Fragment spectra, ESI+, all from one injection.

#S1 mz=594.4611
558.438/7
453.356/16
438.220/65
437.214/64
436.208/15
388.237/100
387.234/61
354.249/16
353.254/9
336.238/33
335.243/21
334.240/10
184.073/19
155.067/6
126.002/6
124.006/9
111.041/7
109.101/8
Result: Unknown. Elutes at 19.3 min.

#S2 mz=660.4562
519.440/100 <C33H59O4+>
277.182/8
184.073/48 <C5H15NO4P+>
149.133/15 <C11H17+>
135.116/19 <C10H15+>
123.116/13 <C9H15+>
121.101/16 <C9H13+>
111.117/7 <C8H15+>
109.101/12 <C8H13+>
107.085/10 <C8H11+>
97.101/11 <C7H13+>
95.085/13 <C7H11+>
89.060/9
83.086/14 <C6H11+>
81.070/15 <C6H9+>
69.070/9 <C5H9+>
67.055/8 <C5H7+>
57.070/9 <C4H9+>
Result: The ion is C35H67NO8P+. Likely class: Glycerophospholipids. Confidence 1.00. Elutes at 19.5 min.

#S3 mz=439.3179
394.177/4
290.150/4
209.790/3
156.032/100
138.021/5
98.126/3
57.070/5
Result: Unknown. Elutes at 19.4 min.

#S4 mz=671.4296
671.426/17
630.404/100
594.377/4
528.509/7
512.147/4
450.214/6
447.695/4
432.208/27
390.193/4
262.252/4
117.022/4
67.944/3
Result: No annotation. Elutes at 19.3 min.

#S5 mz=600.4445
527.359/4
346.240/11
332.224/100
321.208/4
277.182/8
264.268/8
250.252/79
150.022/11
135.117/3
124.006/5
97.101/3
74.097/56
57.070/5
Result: Unassigned. Elutes at 19.5 min.

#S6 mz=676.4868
535.470/100 <C34H63O4+>
237.220/12 <C16H29O+>
184.073/15 <C5H15NO4P+>
137.132/7 <C10H17+>
135.116/8 <C10H15+>
123.117/11 <C9H15+>
121.101/7 <C9H13+>
111.117/11 <C8H15+>
109.101/12 <C8H13+>
97.101/14 <C7H13+>
95.086/23 <C7H11+>
85.101/6 <C6H13+>
83.086/17 <C6H11+>
81.070/20 <C6H9+>
71.086/11 <C5H11+>
69.070/14 <C5H9+>
67.055/8 <C5H7+>
57.070/13 <C4H9+>
Result: The ion is C36H71NO8P+. Likely class: Glycerophospholipids. Confidence 1.00. Elutes at 19.3 min.

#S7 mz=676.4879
535.470/100 <C34H63O4+>
237.220/10 <C16H29O+>
184.073/17 <C5H15NO4P+>
137.132/9 <C10H17+>
135.116/8 <C10H15+>
123.117/10 <C9H15+>
121.101/8 <C9H13+>
111.117/11 <C8H15+>
109.101/13 <C8H13+>
97.101/17 <C7H13+>
95.086/24 <C7H11+>
85.101/7 <C6H13+>
83.086/15 <C6H11+>
81.070/19 <C6H9+>
71.086/9 <C5H11+>
69.070/17 <C5H9+>
67.055/9 <C5H7+>
57.070/11 <C4H9+>
Result: The ion is C36H71NO8P+. Likely class: Glycerophospholipids. Confidence 1.00. Elutes at 19.6 min.

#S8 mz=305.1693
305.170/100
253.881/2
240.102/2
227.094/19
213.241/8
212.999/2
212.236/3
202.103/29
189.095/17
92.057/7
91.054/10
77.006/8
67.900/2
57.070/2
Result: Not annotated. Elutes at 19.3 min.

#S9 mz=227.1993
227.199/100 <C14H27O2+ precursor>
209.189/22 <C14H25O+>
209.152/12
191.179/33 <C14H23+>
135.116/38
121.101/12 <C9H13+>
113.096/12 <C7H13O+>
109.101/68 <C8H13+>
107.085/12 <C8H11+>
99.081/42 <C6H11O+>
95.086/80 <C7H11+>
85.065/61 <C5H9O+>
83.086/27 <C6H11+>
81.070/34 <C6H9+>
71.086/24 <C5H11+>
69.070/24 <C5H9+>
57.070/26 <C4H9+>
57.034/34 <C3H5O+>
Result: Likely formula C14H26O2 ([M+H]+, ion C14H27O2+). Confidence 0.92. Elutes at 19.5 min.

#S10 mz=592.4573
574.446/4
556.437/11 <C32H62NO4S+>
352.250/41 <C17H38NO4S+>
334.240/100 <C17H36NO3S+>
252.268/3
124.006/22 <C2H6NO3S+>
109.101/4 <C8H13+>
95.086/4 <C7H11+>
Result: Likely formula C32H65NO6S ([M+H]+, ion C32H66NO6S+). Likely class: Fatty Acyls. Confidence 0.96. Elutes at 19.3 min.
Candidates for C32H65NO6S [M+H]+, with the chance of each: CC(C)CCCCCCCCCCCC(O)C(CS(=O)(=O)O)NC(=O)C(O)CCCCCCCCCCC(C)C, p=0.23; CCCCCCCCCCCCCCC(O)C(CS(=O)(=O)O)NC(=O)C(O)CCCCCCCCCCCCC, p=0.03; something else, p=0.74

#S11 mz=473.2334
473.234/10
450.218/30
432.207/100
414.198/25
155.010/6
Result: Unassigned. Elutes at 19.4 min.

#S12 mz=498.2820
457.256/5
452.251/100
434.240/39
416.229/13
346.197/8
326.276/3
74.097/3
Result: Not annotated. Elutes at 19.4 min.

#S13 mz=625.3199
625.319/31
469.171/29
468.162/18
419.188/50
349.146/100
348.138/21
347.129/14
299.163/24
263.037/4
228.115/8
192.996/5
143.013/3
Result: Unassigned. Elutes at 19.5 min.

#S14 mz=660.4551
519.439/100 <C33H59O4+>
277.182/20 <C20H23N+•>
184.073/54 <C5H15NO4P+>
149.132/15 <C11H17+>
135.116/15 <C10H15+>
123.116/13 <C9H15+>
121.101/14 <C9H13+>
109.101/16 <C8H13+>
107.085/8 <C8H11+>
97.101/8 <C7H13+>
97.065/8 <C6H9O+>
95.086/14 <C7H11+>
89.060/10
83.086/19 <C6H11+>
81.070/11 <C6H9+>
71.086/11 <C5H11+>
69.070/11 <C5H9+>
57.070/14 <C4H9+>
Result: The ion is C35H67NO8P+. Likely class: Glycerophospholipids. Confidence 1.00. Elutes at 19.3 min.

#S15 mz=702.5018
561.486/100 <C36H65O4+>
547.471/50 <C35H63O4+>
237.220/23
184.073/93 <C5H15NO4P+>
135.116/19 <C10H15+>
123.116/6 <C9H15+>
121.101/19 <C9H13+>
111.117/9 <C8H15+>
109.101/7 <C8H13+>
97.101/24 <C7H13+>
95.086/27 <C7H11+>
83.086/25 <C6H11+>
81.070/37 <C6H9+>
69.070/30 <C5H9+>
67.055/21 <C5H7+>
58.066/11 <C3H8N+>
57.070/10 <C4H9+>
55.055/7 <C4H7+>
Result: The ion is C38H73NO8P+. Likely class: Glycerophospholipids. Confidence 1.00. Elutes at 19.5 min.

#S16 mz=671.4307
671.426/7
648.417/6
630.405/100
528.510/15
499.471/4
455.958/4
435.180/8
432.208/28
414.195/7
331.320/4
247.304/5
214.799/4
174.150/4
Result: Unassigned. Elutes at 19.5 min.

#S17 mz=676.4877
535.470/100 <C34H63O4+>
237.220/14 <C16H29O+>
184.073/18 <C5H15NO4P+>
137.132/8 <C10H17+>
135.116/9 <C10H15+>
123.117/11 <C9H15+>
121.101/8 <C9H13+>
111.117/12 <C8H15+>
109.101/14 <C8H13+>
97.101/16 <C7H13+>
95.086/26 <C7H11+>
85.101/6 <C6H13+>
83.086/16 <C6H11+>
81.070/20 <C6H9+>
71.086/9 <C5H11+>
69.070/15 <C5H9+>
67.055/9 <C5H7+>
57.070/12 <C4H9+>
Result: The ion is C36H71NO8P+. Likely class: Glycerophospholipids. Confidence 1.00. Elutes at 19.4 min.

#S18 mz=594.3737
576.446/11
558.438/25
453.356/49 <C27H49O5+>
354.248/45
353.253/24
352.251/11
336.238/100 <C16H34NO6+>
335.243/59 <C17H35O6+>
334.239/34
184.073/68 <C5H15NO4P+>
173.117/13 <C9H17O3+>
126.002/21
124.006/30
123.117/9 <C9H15+>
109.101/29 <C8H13+>
97.101/9 <C7H13+>
95.086/15 <C7H11+>
81.070/10 <C6H9+>
Result: The ion is C29H57NO9P+. Likely class: Glycerophospholipids. Confidence 0.93. Elutes at 19.5 min.

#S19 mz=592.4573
574.446/5
556.437/11 <C32H62NO4S+>
352.250/41 <C17H38NO4S+>
334.239/100 <C17H36NO3S+>
252.268/4 <C17H34N+>
124.006/22 <C2H6NO3S+>
109.101/5 <C8H13+>
95.086/4 <C7H11+>
83.086/3
Result: Likely formula C32H65NO6S ([M+H]+, ion C32H66NO6S+). Likely class: Fatty Acyls. Confidence 0.96. Elutes at 19.5 min.
Candidates for C32H65NO6S [M+H]+, with the chance of each: CC(C)CCCCCCCCCCCC(O)C(CS(=O)(=O)O)NC(=O)C(O)CCCCCCCCCCC(C)C, p=0.23; CCCCCCCCCCCCCCC(O)C(CS(=O)(=O)O)NC(=O)C(O)CCCCCCCCCCCCC, p=0.03; something else, p=0.74

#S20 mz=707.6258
707.626/7 <C43H83N2O5+ precursor>
429.367/23 <C24H49N2O4+>
425.370/8
411.359/47 <C24H47N2O3+>
393.347/8 <C24H45N2O2+>
375.338/5
147.113/17 <C6H15N2O2+>
130.086/18 <C6H12NO2+>
129.102/100 <C6H13N2O+>
84.081/79 <C5H10N+>
Result: Likely formula C43H82N2O5 ([M+H]+, ion C43H83N2O5+). Likely class: Carboxylic acids and derivatives. Confidence 0.94. Elutes at 19.5 min.

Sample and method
Sample origin: Loktanella acticola
Acquired on: Q Exactive Plus
Preparation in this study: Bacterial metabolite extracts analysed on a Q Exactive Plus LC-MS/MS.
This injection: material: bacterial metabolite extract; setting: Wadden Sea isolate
Data set: microbeMASST submission MPI Bremen
MassIVE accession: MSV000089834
